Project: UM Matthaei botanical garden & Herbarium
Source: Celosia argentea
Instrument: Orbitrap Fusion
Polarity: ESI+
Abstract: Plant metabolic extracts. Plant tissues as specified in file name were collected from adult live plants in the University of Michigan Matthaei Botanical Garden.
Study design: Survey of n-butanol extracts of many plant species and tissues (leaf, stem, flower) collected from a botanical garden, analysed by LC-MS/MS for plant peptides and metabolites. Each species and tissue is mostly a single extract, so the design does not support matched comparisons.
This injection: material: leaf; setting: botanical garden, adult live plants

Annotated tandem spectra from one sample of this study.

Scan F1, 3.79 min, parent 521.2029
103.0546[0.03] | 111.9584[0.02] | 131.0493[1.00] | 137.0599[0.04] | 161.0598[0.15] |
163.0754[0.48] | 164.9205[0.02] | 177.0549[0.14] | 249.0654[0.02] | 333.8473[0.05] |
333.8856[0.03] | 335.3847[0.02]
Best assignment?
Ion formula C26H33O11+; adduct and structure open.
Peak assignments: 177.0549 C10H9O3+ | 163.0754 C10H11O2+ | 161.0598 C10H9O2+ | 131.0493 C9H7O+

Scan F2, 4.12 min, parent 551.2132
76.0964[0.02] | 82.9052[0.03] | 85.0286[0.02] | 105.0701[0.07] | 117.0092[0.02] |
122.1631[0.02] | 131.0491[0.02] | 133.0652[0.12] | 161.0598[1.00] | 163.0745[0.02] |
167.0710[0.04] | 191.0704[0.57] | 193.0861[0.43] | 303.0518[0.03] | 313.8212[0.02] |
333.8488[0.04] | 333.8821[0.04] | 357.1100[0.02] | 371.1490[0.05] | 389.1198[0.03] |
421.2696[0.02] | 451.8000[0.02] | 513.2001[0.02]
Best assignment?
Level 3: related to the [M+H-H2O]+ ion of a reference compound, COc1ccc(C(OC2OC(CO)C(O)C(O)C2O)C(CO)Oc2ccc(C=CCO)cc2OC)cc1O, with +CH2O (+30.0106 Da). That gives C27H35O12+. Treat the relationship as a lead only.
Peak assignments: 371.1490 C21H23O6+ | 193.0861 C11H13O3+ | 191.0704 C11H11O3+ | 167.0710 C9H11O3+ | 161.0598 C10H9O2+ | 133.0652 C9H9O+ | 131.0491 C9H7O+ | 105.0701 C8H9+ | 85.0286 C4H5O2+

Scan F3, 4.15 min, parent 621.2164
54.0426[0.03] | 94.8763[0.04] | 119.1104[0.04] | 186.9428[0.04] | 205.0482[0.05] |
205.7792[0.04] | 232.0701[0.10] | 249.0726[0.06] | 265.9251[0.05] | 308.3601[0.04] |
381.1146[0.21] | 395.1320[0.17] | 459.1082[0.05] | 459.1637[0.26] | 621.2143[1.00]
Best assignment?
Likely formula C28H38O14 ([M+Na]+, ion C28H38NaO14+).
Peak assignments: 621.2143 precursor | 459.1637 C22H28NaO9+ | 395.1320 C17H24NaO9+ | 381.1146 C16H22NaO9+ | 249.0726 C11H14NaO5+ | 232.0701 C11H13NaO4+• | 205.0482 C9H10NaO4+
Structure candidates for C28H38O14 [M+Na]+, most likely first: COc1cc(C=CCO)cc(OC)c1OC(CO)C(O)c1cc(OC)c(OC2OC(CO)C(O)C(O)C2O)c(OC)c1: 0.44 | COc1cc(C(O)C(COC2OC(CO)C(O)C(O)C2O)Oc2c(OC)cc(CC=CO)cc2OC)cc(OC)c1O: 0.04 | COc1cc(OC(CO)C(O)c2cc(OC)c(OC3OC(CO)C(O)C(O)C3O)c(OC)c2)c(OC)cc1C=CCO: 0.04 | other: 0.48

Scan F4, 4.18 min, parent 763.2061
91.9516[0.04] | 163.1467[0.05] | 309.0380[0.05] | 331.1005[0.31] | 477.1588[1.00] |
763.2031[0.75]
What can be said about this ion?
Clitorin, CC1OC(OCC2OC(Oc3c(-c4ccc(O)cc4)oc4cc(O)cc(O)c4c3=O)C(OC3OC(C)C(O)C(O)C3O)C(O)C2O)C(O)C(O)C1O or a close isomer (C33H40O19, [M+Na]+). Class: Flavonoids.
Peak assignments: 763.2031 precursor | 477.1588 C18H30NaO13+ | 331.1005 C12H20NaO9+ | 309.0380 C15H10NaO6+
Structure candidates for C33H40O19 [M+Na]+, most likely first: Clitorin, CC1OC(OCC2OC(Oc3c(-c4ccc(O)cc4)oc4cc(O)cc(O)c4c3=O)C(OC3OC(C)C(O)C(O)C3O)C(O)C2O)C(O)C(O)C1O: 0.22 | CC1OC(OCC2OC(Oc3c(-c4ccc(O)cc4)oc4cc(O)cc(O)c4c3=O)C(O)C(OC3OC(C)C(O)C(O)C3O)C2O)C(O)C(O)C1O: 0.09 | other: 0.69

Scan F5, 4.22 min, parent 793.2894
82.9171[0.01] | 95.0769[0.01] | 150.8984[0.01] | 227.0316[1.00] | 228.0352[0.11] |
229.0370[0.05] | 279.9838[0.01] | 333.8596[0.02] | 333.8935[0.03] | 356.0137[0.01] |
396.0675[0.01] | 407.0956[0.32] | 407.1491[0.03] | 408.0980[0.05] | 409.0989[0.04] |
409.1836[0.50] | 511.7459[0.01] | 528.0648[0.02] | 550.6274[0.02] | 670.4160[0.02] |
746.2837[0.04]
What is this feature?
No annotation.

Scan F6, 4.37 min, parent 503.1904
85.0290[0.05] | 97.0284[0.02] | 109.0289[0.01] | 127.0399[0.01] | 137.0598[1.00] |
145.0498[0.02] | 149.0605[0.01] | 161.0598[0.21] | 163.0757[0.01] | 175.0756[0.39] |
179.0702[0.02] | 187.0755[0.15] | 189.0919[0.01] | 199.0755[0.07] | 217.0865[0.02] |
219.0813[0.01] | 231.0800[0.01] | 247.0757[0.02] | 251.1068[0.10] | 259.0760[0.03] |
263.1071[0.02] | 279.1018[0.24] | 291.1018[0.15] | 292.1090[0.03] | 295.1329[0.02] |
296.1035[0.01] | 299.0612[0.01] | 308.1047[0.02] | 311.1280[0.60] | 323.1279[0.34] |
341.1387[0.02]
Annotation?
Ion formula C26H31O10+; adduct and structure open.
Peak assignments: 323.1279 C20H19O4+ | 311.1280 C19H19O4+ | 291.1018 C19H15O3+ | 279.1018 C18H15O3+ | 251.1068 C17H15O2+ | 199.0755 C13H11O2+ | 187.0755 C12H11O2+ | 175.0756 C11H11O2+ | 161.0598 C10H9O2+ | 137.0598 C8H9O2+ | 85.0290 C4H5O2+

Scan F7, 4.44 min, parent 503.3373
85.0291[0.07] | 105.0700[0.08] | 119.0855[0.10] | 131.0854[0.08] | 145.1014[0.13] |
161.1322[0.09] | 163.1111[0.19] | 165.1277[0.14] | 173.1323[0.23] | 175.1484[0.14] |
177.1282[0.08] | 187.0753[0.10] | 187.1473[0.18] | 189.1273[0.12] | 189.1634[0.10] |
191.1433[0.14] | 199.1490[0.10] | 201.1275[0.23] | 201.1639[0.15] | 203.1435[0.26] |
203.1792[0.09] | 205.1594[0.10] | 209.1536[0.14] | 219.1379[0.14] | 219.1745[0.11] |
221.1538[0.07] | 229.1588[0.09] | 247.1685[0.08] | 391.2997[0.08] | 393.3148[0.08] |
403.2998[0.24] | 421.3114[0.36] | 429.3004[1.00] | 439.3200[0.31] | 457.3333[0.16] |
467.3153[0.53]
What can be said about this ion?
Ion formula C30H47O6+; adduct and structure open.
Peak assignments: 467.3153 C30H43O4+ loss of 2 H2O | 457.3333 C29H45O4+ loss of CH2O2 | 439.3200 C29H43O3+ loss of CH2O2 + H2O | 429.3004 C27H41O4+ loss of C3H6O2 | 421.3114 C29H41O2+ loss of CH6O4 | 403.2998 C29H39O+ | 393.3148 C28H41O+ | 391.2997 C28H39O+ | 247.1685 C16H23O2+ | 229.1588 C16H21O+ | 221.1538 C14H21O2+ | 219.1745 C15H23O+ | 219.1379 C14H19O2+ | 209.1536 C13H21O2+ | 205.1594 C14H21O+ | 203.1792 C15H23+ | 203.1435 C14H19O+ | 201.1639 C15H21+ | 201.1275 C14H17O+ | 199.1490 C15H19+ | 191.1433 C13H19O+ | 189.1634 C14H21+ | 189.1273 C13H17O+ | 187.0753 C12H11O2+ | 177.1282 C12H17O+ | 175.1484 C13H19+ | 173.1323 C13H17+ | 165.1277 C11H17O+ | 163.1111 C11H15O+ | 161.1322 C12H17+ | 145.1014 C11H13+ | 131.0854 C10H11+ | 119.0855 C9H11+ | 105.0700 C8H9+ | 85.0291 C4H5O2+

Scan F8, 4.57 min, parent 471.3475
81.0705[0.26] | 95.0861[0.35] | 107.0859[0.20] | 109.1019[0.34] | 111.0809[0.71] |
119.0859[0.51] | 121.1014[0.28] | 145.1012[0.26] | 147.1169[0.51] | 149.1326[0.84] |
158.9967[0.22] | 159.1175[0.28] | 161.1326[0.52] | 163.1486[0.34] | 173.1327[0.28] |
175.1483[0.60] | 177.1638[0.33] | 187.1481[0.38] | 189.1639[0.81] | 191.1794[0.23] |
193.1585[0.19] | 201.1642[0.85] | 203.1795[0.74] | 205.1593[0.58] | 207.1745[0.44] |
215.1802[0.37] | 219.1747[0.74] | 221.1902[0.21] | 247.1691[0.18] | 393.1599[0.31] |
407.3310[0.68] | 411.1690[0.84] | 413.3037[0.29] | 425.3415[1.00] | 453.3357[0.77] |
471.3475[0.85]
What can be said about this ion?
Likely formula C30H46O4 ([M+H]+, ion C30H47O4+). Class: Prenol lipids.
Peak assignments: 471.3475 precursor | 453.3357 C30H45O3+ loss of H2O | 425.3415 C29H45O2+ loss of CH2O2 | 407.3310 C29H43O+ loss of CH2O2 + H2O | 247.1691 C16H23O2+ | 221.1902 C15H25O+ | 219.1747 C15H23O+ | 215.1802 C16H23+ | 207.1745 C14H23O+ | 205.1593 C14H21O+ | 203.1795 C15H23+ | 201.1642 C15H21+ | 193.1585 C13H21O+ | 191.1794 C14H23+ | 189.1639 C14H21+ | 187.1481 C14H19+ | 177.1638 C13H21+ | 175.1483 C13H19+ | 173.1327 C13H17+ | 163.1486 C12H19+ | 161.1326 C12H17+ | 159.1175 C12H15+ | 149.1326 C11H17+ | 147.1169 C11H15+ | 145.1012 C11H13+ | 121.1014 C9H13+ | 119.0859 C9H11+ | 111.0809 C7H11O+ | 109.1019 C8H13+ | 107.0859 C8H11+ | 95.0861 C7H11+ | 81.0705 C6H9+

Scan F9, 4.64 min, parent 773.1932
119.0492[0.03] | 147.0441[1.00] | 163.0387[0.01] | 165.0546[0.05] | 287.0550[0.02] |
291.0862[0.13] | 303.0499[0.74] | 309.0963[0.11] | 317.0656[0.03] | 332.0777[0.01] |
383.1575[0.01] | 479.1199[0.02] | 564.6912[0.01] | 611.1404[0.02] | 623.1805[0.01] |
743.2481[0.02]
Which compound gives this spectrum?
Ion formula C36H37O19+; adduct and structure open.
Peak assignments: 309.0963 C15H17O7+ | 303.0499 C15H11O7+ | 291.0862 C15H15O6+ | 165.0546 C9H9O3+ | 147.0441 C9H7O2+

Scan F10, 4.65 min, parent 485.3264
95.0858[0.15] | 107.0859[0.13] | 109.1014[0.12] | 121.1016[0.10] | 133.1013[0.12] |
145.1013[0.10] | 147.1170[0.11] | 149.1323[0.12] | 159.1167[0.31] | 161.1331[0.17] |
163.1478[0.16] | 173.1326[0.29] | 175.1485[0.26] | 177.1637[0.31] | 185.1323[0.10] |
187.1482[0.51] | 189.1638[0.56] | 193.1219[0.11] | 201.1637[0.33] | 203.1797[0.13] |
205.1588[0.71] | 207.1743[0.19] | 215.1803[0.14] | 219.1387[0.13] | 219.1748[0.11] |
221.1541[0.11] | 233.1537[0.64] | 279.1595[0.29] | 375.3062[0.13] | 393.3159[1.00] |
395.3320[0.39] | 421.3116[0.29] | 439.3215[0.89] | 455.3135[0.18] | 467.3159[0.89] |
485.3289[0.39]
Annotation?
Ion formula C30H45O5+; adduct and structure open.
Peak assignments: 485.3289 precursor | 467.3159 C30H43O4+ loss of H2O | 439.3215 C29H43O3+ loss of CH2O2 | 421.3116 C29H41O2+ loss of CH2O2 + H2O | 395.3320 C28H43O+ loss of C2H2O4 | 393.3159 C28H41O+ loss of C2H4O4 | 375.3062 C28H39+ | 279.1595 C16H23O4+ | 233.1537 C15H21O2+ | 221.1541 C14H21O2+ | 219.1748 C15H23O+ | 219.1387 C14H19O2+ | 215.1803 C16H23+ | 207.1743 C14H23O+ | 205.1588 C14H21O+ | 203.1797 C15H23+ | 201.1637 C15H21+ | 193.1219 C12H17O2+ | 189.1638 C14H21+ | 187.1482 C14H19+ | 185.1323 C14H17+ | 177.1637 C13H21+ | 175.1485 C13H19+ | 173.1326 C13H17+ | 163.1478 C12H19+ | 161.1331 C12H17+ | 159.1167 C12H15+ | 149.1323 C11H17+ | 147.1170 C11H15+ | 145.1013 C11H13+ | 133.1013 C10H13+ | 121.1016 C9H13+ | 109.1014 C8H13+ | 107.0859 C8H11+ | 95.0858 C7H11+

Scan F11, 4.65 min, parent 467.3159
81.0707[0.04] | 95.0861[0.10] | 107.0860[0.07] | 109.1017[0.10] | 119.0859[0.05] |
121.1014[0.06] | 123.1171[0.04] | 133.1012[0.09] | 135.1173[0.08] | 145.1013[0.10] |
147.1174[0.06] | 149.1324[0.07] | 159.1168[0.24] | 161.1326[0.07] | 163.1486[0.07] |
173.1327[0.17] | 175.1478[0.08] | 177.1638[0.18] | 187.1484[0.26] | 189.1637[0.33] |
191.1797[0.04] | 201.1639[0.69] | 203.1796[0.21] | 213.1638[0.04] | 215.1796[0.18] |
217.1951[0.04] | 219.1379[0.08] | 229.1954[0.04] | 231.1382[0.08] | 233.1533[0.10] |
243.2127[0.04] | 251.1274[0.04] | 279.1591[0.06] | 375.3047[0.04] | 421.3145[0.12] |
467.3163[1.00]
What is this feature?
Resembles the [M+H-H2O]+ spectrum of a known compound (C=C(C)C1CCC2(C(=O)O)CCC3(C)C(CCC4C5(C)CCC(=O)C(C)(C)C5C(O)CC43C)C12, m/z 453.3363); the precursor differs by +O -H2. That gives C30H43O4+. Treat the relationship as a lead only. May be an in-source fragment of F10.
Peak assignments: 467.3163 precursor | 233.1533 C15H21O2+ | 219.1379 C14H19O2+ | 215.1796 C16H23+ | 213.1638 C16H21+ | 203.1796 C15H23+ | 201.1639 C15H21+ | 189.1637 C14H21+ | 187.1484 C14H19+ | 177.1638 C13H21+ | 175.1478 C13H19+ | 173.1327 C13H17+ | 163.1486 C12H19+ | 161.1326 C12H17+ | 159.1168 C12H15+ | 149.1324 C11H17+ | 147.1174 C11H15+ | 145.1013 C11H13+ | 135.1173 C10H15+ | 133.1012 C10H13+ | 123.1171 C9H15+ | 121.1014 C9H13+ | 119.0859 C9H11+ | 109.1017 C8H13+ | 107.0860 C8H11+ | 81.0707 C6H9+

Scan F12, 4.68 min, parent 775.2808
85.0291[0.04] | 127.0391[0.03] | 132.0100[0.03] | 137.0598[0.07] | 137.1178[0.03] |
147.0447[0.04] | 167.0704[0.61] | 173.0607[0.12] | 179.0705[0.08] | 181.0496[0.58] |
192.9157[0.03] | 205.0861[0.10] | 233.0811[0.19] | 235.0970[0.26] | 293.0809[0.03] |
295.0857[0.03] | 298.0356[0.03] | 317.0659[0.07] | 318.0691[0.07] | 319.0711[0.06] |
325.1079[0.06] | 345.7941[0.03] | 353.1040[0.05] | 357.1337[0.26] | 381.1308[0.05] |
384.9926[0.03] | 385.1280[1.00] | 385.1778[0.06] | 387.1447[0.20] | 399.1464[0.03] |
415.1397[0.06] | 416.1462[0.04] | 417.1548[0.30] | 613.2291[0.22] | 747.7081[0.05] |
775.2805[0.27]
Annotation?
Ion formula C38H47O17+; adduct and structure open. Class: Lignan glycosides.
Peak assignments: 775.2805 precursor | 613.2291 C32H37O12+ | 417.1548 C22H25O8+ | 415.1397 C22H23O8+ | 387.1447 C21H23O7+ | 385.1280 C21H21O7+ | 357.1337 C20H21O6+ | 353.1040 C20H17O6+ | 325.1079 C19H17O5+ | 317.0659 C16H13O7+ | 235.0970 C13H15O4+ | 233.0811 C13H13O4+ | 205.0861 C12H13O3+ | 181.0496 C9H9O4+ | 179.0705 C10H11O3+ | 173.0607 C11H9O2+ | 167.0704 C9H11O3+ | 137.0598 C8H9O2+

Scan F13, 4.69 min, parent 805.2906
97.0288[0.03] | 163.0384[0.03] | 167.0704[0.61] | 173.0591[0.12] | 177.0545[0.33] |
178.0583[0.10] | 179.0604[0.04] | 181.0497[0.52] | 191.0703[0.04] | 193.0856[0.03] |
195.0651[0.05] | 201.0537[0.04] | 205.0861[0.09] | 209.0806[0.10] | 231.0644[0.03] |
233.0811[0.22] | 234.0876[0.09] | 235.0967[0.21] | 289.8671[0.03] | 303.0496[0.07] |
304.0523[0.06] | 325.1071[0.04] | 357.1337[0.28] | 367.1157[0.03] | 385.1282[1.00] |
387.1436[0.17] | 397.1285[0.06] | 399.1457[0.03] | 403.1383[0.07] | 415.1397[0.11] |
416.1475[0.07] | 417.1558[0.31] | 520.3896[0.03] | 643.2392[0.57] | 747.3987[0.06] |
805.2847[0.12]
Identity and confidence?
Ion formula C39H49O18+; adduct and structure open. Class: Lignan glycosides.
Peak assignments: 805.2847 precursor | 643.2392 C33H39O13+ | 417.1558 C22H25O8+ | 415.1397 C22H23O8+ | 403.1383 C21H23O8+ | 397.1285 C22H21O7+ | 387.1436 C21H23O7+ | 385.1282 C21H21O7+ | 357.1337 C20H21O6+ | 303.0496 C15H11O7+ | 235.0967 C13H15O4+ | 233.0811 C13H13O4+ | 209.0806 C11H13O4+ | 205.0861 C12H13O3+ | 195.0651 C10H11O4+ | 191.0703 C11H11O3+ | 181.0497 C9H9O4+ | 177.0545 C10H9O3+ | 173.0591 C11H9O2+ | 167.0704 C9H11O3+

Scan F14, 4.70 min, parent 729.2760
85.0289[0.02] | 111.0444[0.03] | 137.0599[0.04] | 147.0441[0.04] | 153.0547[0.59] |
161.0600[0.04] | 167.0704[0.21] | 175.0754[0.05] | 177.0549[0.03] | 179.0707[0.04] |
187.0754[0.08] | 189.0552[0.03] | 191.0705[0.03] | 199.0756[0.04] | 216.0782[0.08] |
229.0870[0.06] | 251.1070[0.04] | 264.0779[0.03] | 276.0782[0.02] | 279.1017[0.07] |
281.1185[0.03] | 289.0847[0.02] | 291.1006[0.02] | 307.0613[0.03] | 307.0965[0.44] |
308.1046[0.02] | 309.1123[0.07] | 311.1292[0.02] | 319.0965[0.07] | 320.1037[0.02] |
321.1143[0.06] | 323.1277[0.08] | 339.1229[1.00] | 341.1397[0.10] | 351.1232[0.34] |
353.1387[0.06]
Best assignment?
Ion formula C37H45O15+; adduct and structure open.
Peak assignments: 353.1387 C21H21O5+ | 351.1232 C21H19O5+ | 341.1397 C20H21O5+ | 339.1229 C20H19O5+ | 323.1277 C20H19O4+ | 319.0965 C20H15O4+ | 309.1123 C19H17O4+ | 307.0965 C19H15O4+ | 279.1017 C18H15O3+ | 251.1070 C17H15O2+ | 229.0870 C14H13O3+ | 187.0754 C12H11O2+ | 175.0754 C11H11O2+ | 167.0704 C9H11O3+ | 161.0600 C10H9O2+ | 153.0547 C8H9O3+

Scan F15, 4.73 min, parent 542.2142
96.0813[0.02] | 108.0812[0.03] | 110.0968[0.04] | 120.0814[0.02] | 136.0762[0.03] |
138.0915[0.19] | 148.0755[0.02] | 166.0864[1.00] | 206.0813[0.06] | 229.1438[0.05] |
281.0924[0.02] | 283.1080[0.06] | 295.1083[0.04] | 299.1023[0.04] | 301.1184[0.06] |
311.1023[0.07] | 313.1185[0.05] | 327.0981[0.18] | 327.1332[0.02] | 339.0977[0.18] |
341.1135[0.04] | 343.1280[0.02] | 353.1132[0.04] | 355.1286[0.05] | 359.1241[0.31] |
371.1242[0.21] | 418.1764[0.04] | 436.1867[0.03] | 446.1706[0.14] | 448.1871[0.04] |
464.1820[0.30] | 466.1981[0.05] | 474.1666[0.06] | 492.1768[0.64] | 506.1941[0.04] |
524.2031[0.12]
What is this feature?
Likely formula C27H31N3O9 ([M+H]+, ion C27H32N3O9+).
Peak assignments: 524.2031 C27H30N3O8+ loss of H2O | 506.1941 C27H28N3O7+ loss of 2 H2O | 492.1768 C26H26N3O7+ loss of CH6O2 | 474.1666 C26H24N3O6+ loss of CH8O3 | 466.1981 C25H28N3O6+ loss of C2H4O3 | 464.1820 C25H26N3O6+ loss of C2H6O3 | 448.1871 C25H26N3O5+ loss of C2H6O4 | 446.1706 C25H24N3O5+ loss of C2H8O4 | 371.1242 C19H19N2O6+ | 359.1241 C18H19N2O6+ | 355.1286 C19H19N2O5+ | 341.1135 C18H17N2O5+ | 339.0977 C18H15N2O5+ | 327.0981 C17H15N2O5+ | 313.1185 C17H17N2O4+ | 311.1023 C17H15N2O4+ | 301.1184 C16H17N2O4+ | 283.1080 C16H15N2O3+ | 229.1438 C12H21O4+ | 206.0813 C11H12NO3+ | 166.0864 C9H12NO2+ | 138.0915 C8H12NO+ | 110.0968 C7H12N+

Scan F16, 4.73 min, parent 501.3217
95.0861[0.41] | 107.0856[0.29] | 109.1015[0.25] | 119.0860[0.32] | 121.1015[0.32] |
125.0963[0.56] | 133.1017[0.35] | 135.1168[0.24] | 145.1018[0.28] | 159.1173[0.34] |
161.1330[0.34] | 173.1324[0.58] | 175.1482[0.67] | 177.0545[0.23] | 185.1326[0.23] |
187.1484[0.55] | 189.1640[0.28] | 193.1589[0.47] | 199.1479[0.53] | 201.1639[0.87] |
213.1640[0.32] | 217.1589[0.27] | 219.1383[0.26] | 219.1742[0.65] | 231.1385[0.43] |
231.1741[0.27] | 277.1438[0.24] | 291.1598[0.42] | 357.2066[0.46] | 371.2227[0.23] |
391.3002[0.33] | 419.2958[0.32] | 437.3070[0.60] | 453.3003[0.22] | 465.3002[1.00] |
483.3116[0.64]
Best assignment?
Likely formula C30H44O6 ([M+H]+, ion C30H45O6+).
Peak assignments: 483.3116 C30H43O5+ loss of H2O | 465.3002 C30H41O4+ loss of 2 H2O | 453.3003 C29H41O4+ loss of CH4O2 | 437.3070 C29H41O3+ loss of CH2O2 + H2O | 419.2958 C29H39O2+ loss of CH6O4 | 391.3002 C28H39O+ | 371.2227 C23H31O4+ | 357.2066 C22H29O4+ | 291.1598 C17H23O4+ | 277.1438 C16H21O4+ | 231.1741 C16H23O+ | 231.1385 C15H19O2+ | 219.1742 C15H23O+ | 219.1383 C14H19O2+ | 217.1589 C15H21O+ | 213.1640 C16H21+ | 201.1639 C15H21+ | 199.1479 C15H19+ | 193.1589 C13H21O+ | 189.1640 C14H21+ | 187.1484 C14H19+ | 185.1326 C14H17+ | 177.0545 C10H9O3+ | 175.1482 C13H19+ | 173.1324 C13H17+ | 161.1330 C12H17+ | 159.1173 C12H15+ | 145.1018 C11H13+ | 135.1168 C10H15+ | 133.1017 C10H13+ | 125.0963 C8H13O+ | 121.1015 C9H13+ | 119.0860 C9H11+ | 109.1015 C8H13+ | 107.0856 C8H11+ | 95.0861 C7H11+

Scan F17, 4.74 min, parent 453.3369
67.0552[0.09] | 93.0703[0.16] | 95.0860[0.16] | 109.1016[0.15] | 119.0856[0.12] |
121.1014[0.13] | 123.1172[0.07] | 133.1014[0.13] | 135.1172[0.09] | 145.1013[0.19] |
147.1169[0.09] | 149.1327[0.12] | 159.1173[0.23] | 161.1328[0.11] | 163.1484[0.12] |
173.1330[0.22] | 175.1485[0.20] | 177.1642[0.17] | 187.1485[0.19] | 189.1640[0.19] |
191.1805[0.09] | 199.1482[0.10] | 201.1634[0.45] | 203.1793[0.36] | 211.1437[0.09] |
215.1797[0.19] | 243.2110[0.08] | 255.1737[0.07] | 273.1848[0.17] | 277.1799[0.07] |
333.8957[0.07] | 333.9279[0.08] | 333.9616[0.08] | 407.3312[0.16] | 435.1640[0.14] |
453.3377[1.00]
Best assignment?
Ion formula C30H45O3+; adduct and structure open.
Peak assignments: 453.3377 precursor | 407.3312 C29H43O+ loss of CH2O2 | 277.1799 C17H25O3+ | 273.1848 C18H25O2+ | 255.1737 C18H23O+ | 243.2110 C18H27+ | 215.1797 C16H23+ | 203.1793 C15H23+ | 201.1634 C15H21+ | 199.1482 C15H19+ | 191.1805 C14H23+ | 189.1640 C14H21+ | 187.1485 C14H19+ | 177.1642 C13H21+ | 175.1485 C13H19+ | 173.1330 C13H17+ | 163.1484 C12H19+ | 161.1328 C12H17+ | 159.1173 C12H15+ | 149.1327 C11H17+ | 147.1169 C11H15+ | 145.1013 C11H13+ | 135.1172 C10H15+ | 133.1014 C10H13+ | 123.1172 C9H15+ | 121.1014 C9H13+ | 119.0856 C9H11+ | 109.1016 C8H13+ | 95.0860 C7H11+ | 93.0703 C7H9+ | 67.0552 C5H7+

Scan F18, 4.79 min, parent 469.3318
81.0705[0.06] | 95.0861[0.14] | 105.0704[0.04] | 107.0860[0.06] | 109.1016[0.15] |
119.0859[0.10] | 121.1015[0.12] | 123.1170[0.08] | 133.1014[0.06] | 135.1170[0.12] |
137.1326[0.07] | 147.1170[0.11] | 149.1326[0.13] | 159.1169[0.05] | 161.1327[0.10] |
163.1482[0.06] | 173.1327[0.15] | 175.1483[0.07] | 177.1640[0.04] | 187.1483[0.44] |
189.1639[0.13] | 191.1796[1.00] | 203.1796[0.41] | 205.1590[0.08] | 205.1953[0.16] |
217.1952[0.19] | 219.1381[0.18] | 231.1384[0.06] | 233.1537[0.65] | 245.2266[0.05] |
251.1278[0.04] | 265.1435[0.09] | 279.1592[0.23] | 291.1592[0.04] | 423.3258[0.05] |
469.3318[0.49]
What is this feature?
Ion formula C30H45O4+; adduct and structure open. Class: Prenol lipids.
Peak assignments: 469.3318 precursor | 423.3258 C29H43O2+ loss of CH2O2 | 291.1592 C17H23O4+ | 279.1592 C16H23O4+ | 265.1435 C15H21O4+ | 245.2266 C18H29+ | 233.1537 C15H21O2+ | 231.1384 C15H19O2+ | 219.1381 C14H19O2+ | 217.1952 C16H25+ | 205.1953 C15H25+ | 205.1590 C14H21O+ | 203.1796 C15H23+ | 191.1796 C14H23+ | 189.1639 C14H21+ | 187.1483 C14H19+ | 175.1483 C13H19+ | 173.1327 C13H17+ | 163.1482 C12H19+ | 161.1327 C12H17+ | 159.1169 C12H15+ | 149.1326 C11H17+ | 147.1170 C11H15+ | 137.1326 C10H17+ | 135.1170 C10H15+ | 133.1014 C10H13+ | 123.1170 C9H15+ | 121.1015 C9H13+ | 119.0859 C9H11+ | 109.1016 C8H13+ | 107.0860 C8H11+ | 95.0861 C7H11+ | 81.0705 C6H9+
